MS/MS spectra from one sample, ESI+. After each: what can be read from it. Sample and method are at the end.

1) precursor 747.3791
strong (>30%): 355.263 [C24H35O2+] 373.274 [C24H37O3+]
medium (5-30%): 374.273 391.284 [C24H39O4+] 337.250 356.264 392.287 213.164 [C16H21+] 357.269 159.121 199.144 261.179 622.042
weak (<5%): 240.182 596.115 440.408 531.299 [C23H47O13+] 609.452 173.135 227.144 254.200 443.775 355.197 255.207 412.486 217.068 705.958 136.074
Assignment: C36H59O16+; most likely C36H58O16 as [M+H]+. No structure assigned. Likely class: Steroids and steroid derivatives. Confidence 0.95. Observed at 231 s.
Structure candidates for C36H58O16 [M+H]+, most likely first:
CC(CCC(=O)O)C1CCC2C3C(O)CC4CC(OC5OC(C(=O)O)C(OC6OC(CO)C(O)C(O)C6O)C(O)C5O)CCC4(C)C3CC(O)C12C (in silico): 9%
CC(CCC(=O)O)C1CCC2C3C(O)CC4CC(OC5OC(C(=O)O)C(O)C(OC6OC(CO)C(O)C(O)C6O)C5O)CCC4(C)C3CC(O)C12C (in silico): 7%
something else: 84%

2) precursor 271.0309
strong (>30%): 156.010 [C4H4N4OS+•] 271.031 [C9H11N4O2S2+ (precursor)]
medium (5-30%): 108.044 [C6H6NO+] 92.049 [C6H6N+] 116.029 [C3H6N3S+]
weak (<5%): 158.008 [C6H8NS2+] 157.016 266.035
Assignment: C9H10N4O2S2, seen as [M+H]+. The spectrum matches sulfamethizole, c1cc(N)ccc1S(=O)(=O)Nc1nnc(C)s1 (MSI level 2). Compound class: Benzenoids > Benzene and substituted derivatives. Observed at 132 s.

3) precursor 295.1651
strong (>30%): 136.076 [C8H10NO+] 295.167 [C15H23N2O4+ (precursor)]
medium (5-30%): 120.078 119.052 278.148 178.219 86.098 166.078 161.091 279.933 130.046 255.103 241.950 101.099 249.119 273.002 281.075 143.089 217.044 235.952 118.063 128.960 225.172 251.191
weak (<5%): 201.124 [C9H17N2O3+] 293.134 167.099 232.931
Assignment: C15H23N2O4+; most likely C15H22N2O4 as [M+H]+. No structure assigned. Confidence 0.92. Observed at 113 s.

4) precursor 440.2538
strong (>30%): 440.254 [C25H34N3O4+ (precursor)] 147.044 [C9H7O2+] 294.218 [C16H28N3O2+]
medium (5-30%): 206.117 [C12H16NO2+] 277.187
weak (<5%): 119.048 [C6H5N3+•] 207.123 295.228 276.197 [C17H26NO2+] 148.045 369.177 423.230 [C25H31N2O4+] 204.102 [C12H14NO2+] 405.074 432.951 275.134 140.100 218.072 [C14H8N3+] 178.987 334.993 364.324 218.115 375.992 432.821 223.143 [C12H19N2O2+] 119.090 233.964 420.486
Assignment: C25H34N3O4+; most likely C25H33N3O4 as [M+H]+. No structure assigned. Likely class: Cinnamic acids and derivatives. Confidence 0.95. Observed at 159 s.
Structure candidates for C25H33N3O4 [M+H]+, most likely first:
NCCCCN(CCCNC(=O)CCc1ccc(O)cc1)C(=O)C=Cc1ccc(O)cc1 (in silico): 13%
O=C(C=Cc1ccc(O)cc1)NCCCCNCCCNC(=O)CCc1ccc(O)cc1 (in silico): 9%
something else: 78%

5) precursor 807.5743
strong (>30%): 415.282 [C24H40NaO4+] 357.276 [C22H38NaO2+] 449.258
medium (5-30%): 433.292 [C24H42NaO5+] 416.285 358.283 431.247 434.293 450.261 805.533 807.573 [C48H80NaO8+ (precursor)]
weak (<5%): 413.236 417.292 467.270 161.133 359.284 611.941 149.130 788.532 415.199 395.226 787.521 432.246 257.224
Assignment: Composition C48H80NaO8+; not identified further. Confidence 1.00. Observed at 311 s.

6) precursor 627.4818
strong (>30%): 325.235 [C17H34NaO4+]
medium (5-30%): 322.225 326.239 322.730 217.128 473.351 624.038 473.853 474.348
weak (<5%): 303.182 112.028 359.208 121.034
Assignment: Composition C34H68NaO8+; not identified further. Likely class: Glycerolipids. Confidence 0.99. Observed at 375 s.

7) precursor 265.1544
strong (>30%): 120.081 [C8H10N+]
medium (5-30%): 121.082 265.152 219.150 [C13H19N2O+] 104.057 93.074 219.126 217.094 221.012 243.004 256.048 186.045 214.102 240.908 220.029 226.035 181.079 249.010 254.026 156.981 260.889
Assignment: C14H21N2O3+; most likely C14H20N2O3 as [M+H]+. No structure assigned. Likely class: Carboxylic acids and derivatives. Confidence 0.98. Observed at 97 s.
Structure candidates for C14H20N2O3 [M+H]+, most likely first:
Phenylalanylvaline, CC(C)C(NC(=O)C(N)Cc1ccccc1)C(=O)O: 29%
something else: 71%

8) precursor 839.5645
strong (>30%): 431.276 [C24H40NaO5+]
medium (5-30%): 432.279 839.563 [C48H80NaO10+ (precursor)] 355.263 [C24H35O2+] 449.286 465.250 [C25H37O8+]
weak (<5%): 632.414 373.274 [C24H37O3+] 632.915 356.266 433.284 450.291 447.243
Assignment: Composition C48H80NaO10+; not identified further. Likely class: Steroids and steroid derivatives. Confidence 1.00. Observed at 272 s.

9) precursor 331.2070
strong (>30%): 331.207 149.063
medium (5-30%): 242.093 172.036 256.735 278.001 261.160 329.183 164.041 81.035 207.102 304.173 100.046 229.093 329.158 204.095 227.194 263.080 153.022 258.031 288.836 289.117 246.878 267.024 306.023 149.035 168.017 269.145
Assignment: No confident match or formula. Observed at 188 s.

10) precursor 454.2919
strong (>30%): 313.274 [C19H37O3+] 454.292 [C21H45NO7P+ (precursor)]
medium (5-30%): 314.277 436.284 [C21H43NO6P+] 282.284 393.241 [C19H38O6P+] 437.289 216.064 [C5H15NO6P+]
weak (<5%): 155.010 239.235 283.282
Assignment: Lipid: LPE 16:0 (C21H44NO7P, [M+H]+). Branching and the place of the chain on the backbone are not determined. Observed at 354 s.

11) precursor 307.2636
strong (>30%): 307.264 [C20H35O2+ (precursor)] 95.086 [C7H11+]
medium (5-30%): 81.071 109.102 [C8H13+] 123.116 [C9H15+] 151.148 [C11H19+] 133.102 [C10H13+] 121.101 [C9H13+] 135.118 [C10H15+] 83.086 [C6H11+] 206.168 193.157 259.240 271.238 209.154 [C13H21O2+] 138.136 195.136 289.252 [C20H33O+] 137.121 239.106
weak (<5%): 93.070 [C7H9+] 149.114 97.097 153.119 169.123 224.178 305.746 191.147
Assignment: Composition C20H35O2+; not identified further. Confidence 1.00. Observed at 440 s.

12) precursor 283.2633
strong (>30%): 247.242 [C18H31+] 265.252 [C18H33O+] 121.102 [C9H13+] 153.128 [C10H17O+] 85.102 [C6H13+] 109.100 [C8H13+] 163.149 139.112 [C9H15O+] 283.266 [C18H35O2+ (precursor)] 97.102 [C7H13+] 135.116 [C10H15+] 125.096 [C8H13O+]
medium (5-30%): 81.070 [C6H9+] 125.131 111.080 [C7H11O+] 209.190 [C14H25O+] 181.159 [C12H21O+] 83.085 [C6H11+] 266.258 199.169 [C12H23O2+] 191.180 111.120 129.093 95.087 [C7H11+] 137.135 167.148 177.162 157.121 [C9H17O2+]
Assignment: Composition C18H35O2+; not identified further. Confidence 1.00. Observed at 377 s.

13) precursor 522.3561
strong (>30%): 522.356 [C26H53NO7P+ (precursor)] 184.073 [C5H15NO4P+]
medium (5-30%): 104.107 [C5H14NO+] 258.111 [C8H21NO6P+] 504.347 [C26H51NO6P+]
weak (<5%): 105.114 125.000 [C2H6O4P+] 86.096 [C5H12N+] 173.021 341.302 339.291 519.337 519.409 130.995 133.086 147.107 373.252 330.084 239.049 265.258 295.221 305.040 520.338 199.038 250.087 81.071 83.084 371.690
Assignment: Fragments are those of a lysophosphatidylcholine. Mass fits LPC 18:1, C26H52NO7P, as [M+H]+. Observed at 376 s.

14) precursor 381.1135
strong (>30%): 202.051 [C6H13NNaO3S+] 122.095 [C6H13NNa+] 220.061 [C6H15NNaO4S+]
medium (5-30%): 203.057 188.067 205.098 140.104 [C6H15NNaO+] 243.074 119.971
weak (<5%): 204.042 371.221 221.053 300.127 257.045 342.046 205.036 290.017 322.895 353.990 180.947 258.012 355.958 169.969 313.285 373.080 119.953 265.122 348.747
Assignment: Composition C12H26N2NaO6S2+; not identified further. Likely class: Organic sulfuric acids and derivatives. Confidence 0.96. Observed at 52 s.

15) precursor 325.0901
strong (>30%): 163.040 [C9H7O3+]
medium (5-30%): 325.091 [C15H17O8+ (precursor)] 164.041 145.025 181.050 [C9H9O4+] 307.081 [C15H15O7+]
weak (<5%): 228.066 200.975 277.095 117.036 203.034 [C11H7O4+] 76.039 84.092 179.065 249.113 309.113 177.117 249.092 114.135 171.927 196.175 234.974 167.062 264.898 194.949 209.104 255.147 302.098
Assignment: Composition C15H17O8+; not identified further. Possibly formed in the source. Confidence 0.94. Observed at 166 s.

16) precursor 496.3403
strong (>30%): 496.340 [C24H51NO7P+ (precursor)] 184.073 [C5H15NO4P+]
medium (5-30%): 104.108 [C5H14NO+]
weak (<5%): 185.075 478.330 [C24H49NO6P+] 124.999 313.275 [C19H37O3+] 86.097 [C5H12N+] 258.112 479.338
Assignment: lysophosphatidylcholine; LPC 16:0; C24H50NO7P; [M+H]+. Observed at 365 s.

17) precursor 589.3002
strong (>30%): 589.299 [C33H41N4O6+ (precursor)] 343.165 [C19H23N2O4+] 587.291 465.222 464.218 [C26H30N3O5+]
medium (5-30%): 463.208 346.191 [C22H24N3O+] 344.174 [C22H22N3O+] 466.231 406.213 [C24H28N3O3+] 586.279 421.239 462.201 [C26H28N3O5+] 333.181 [C18H25N2O4+] 450.203 [C25H28N3O5+] 348.203 [C19H28N2O4+•] 392.197 [C23H26N3O3+] 225.142 447.209 467.246 347.196 299.138 481.054
weak (<5%): 587.179 211.121 345.181 [C19H25N2O4+] 448.206 575.174
Assignment: C33H41N4O6+; most likely C33H40N4O6 as [M+H]+. No structure assigned. Likely class: Tetrapyrroles and derivatives. Confidence 0.94. Observed at 242 s.
Structure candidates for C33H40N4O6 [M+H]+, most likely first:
CC=C1C(=Cc2[nH]c(C=C3N=C(CC4NC(=O)C(CC)=C4C)C(C)=C3CCC(=O)O)c(CCC(=O)O)c2C)NC(=O)C1C (in silico): 12%
something else: 88%

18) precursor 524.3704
strong (>30%): 184.074 [C5H15NO4P+] 524.375 [C26H55NO7P+ (precursor)]
medium (5-30%): 341.308 [C24H39N+•] 421.274 185.070 374.267 90.977 88.038 339.289 [C21H39O3+] 184.025
weak (<5%): 366.376 522.353 371.395 402.269 340.298 509.407 106.049 107.054 327.201 176.129 206.043 330.059 258.109 507.358 177.018 97.102 337.215 368.334
Assignment: Composition C26H55NO7P+; not identified further. Likely class: Glycerophospholipids. Confidence 1.00. Observed at 402 s.

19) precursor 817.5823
strong (>30%): 355.263 [C24H35O2+] 373.273 [C24H37O3+] 817.583 [C48H81O10+ (precursor)]
medium (5-30%): 356.267 374.277 799.573 [C48H79O9+] 391.285 [C24H39O4+] 800.578
weak (<5%): 337.253 213.164 245.154 357.270 781.564 375.280 319.242
Assignment: Composition C48H81O10+; not identified further. Likely class: Steroids and steroid derivatives. Confidence 1.00. Observed at 272 s.

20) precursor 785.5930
strong (>30%): 357.279 [C24H37O2+]
medium (5-30%): 358.282 375.290 [C24H39O3+]
weak (<5%): 339.269 [C24H35O+] 376.289 359.283 195.137 785.594 [C48H81O8+ (precursor)] 175.148 215.177 275.199 247.171 149.132 161.133 207.137
Assignment: Composition C48H81O8+; not identified further. Likely class: Steroids and steroid derivatives. Confidence 1.00. Observed at 311 s.

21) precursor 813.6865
strong (>30%): 184.073 [C5H15NO4P+]
medium (5-30%): 813.690 [C47H94N2O6P+ (precursor)] 185.071 [C11H9N2O+] 775.959 203.988 609.283 298.114 480.499 83.017 326.928 515.105 742.128 161.104 642.268 670.571 158.110 263.982 764.636 120.988 311.007 351.903 409.176 417.114 608.747 687.003 748.978 399.004 443.136
Assignment: Level 3: SM 42:2;O2 | C47H93N2O6P | [M+H]+. Observed at 336 s.

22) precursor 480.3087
strong (>30%): 339.290 [C21H39O3+] 480.307 [C23H47NO7P+ (precursor)] 462.299 [C23H45NO6P+] 340.293
medium (5-30%): 434.237 308.292 419.261 432.744 339.240 [C19H33NO4+•] 463.302 478.287 242.289 93.068 369.208 411.006 477.279 109.101 [C8H13+] 478.246 314.899 463.255 307.059 231.076 317.090 339.074 171.014 185.134 221.023 402.916
Assignment: LPE 18:1, C23H46NO7P, [M+H]+; lysophosphatidylethanolamine by its class-specific fragments. Observed at 363 s.

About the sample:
Species: Homo sapiens
MS platform: impact
Time: day 18
Method: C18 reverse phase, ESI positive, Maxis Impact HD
Clinical group: healthy
Material: feces
Extract: ethanol-water (9:1)
Title: Malawi Legume Study
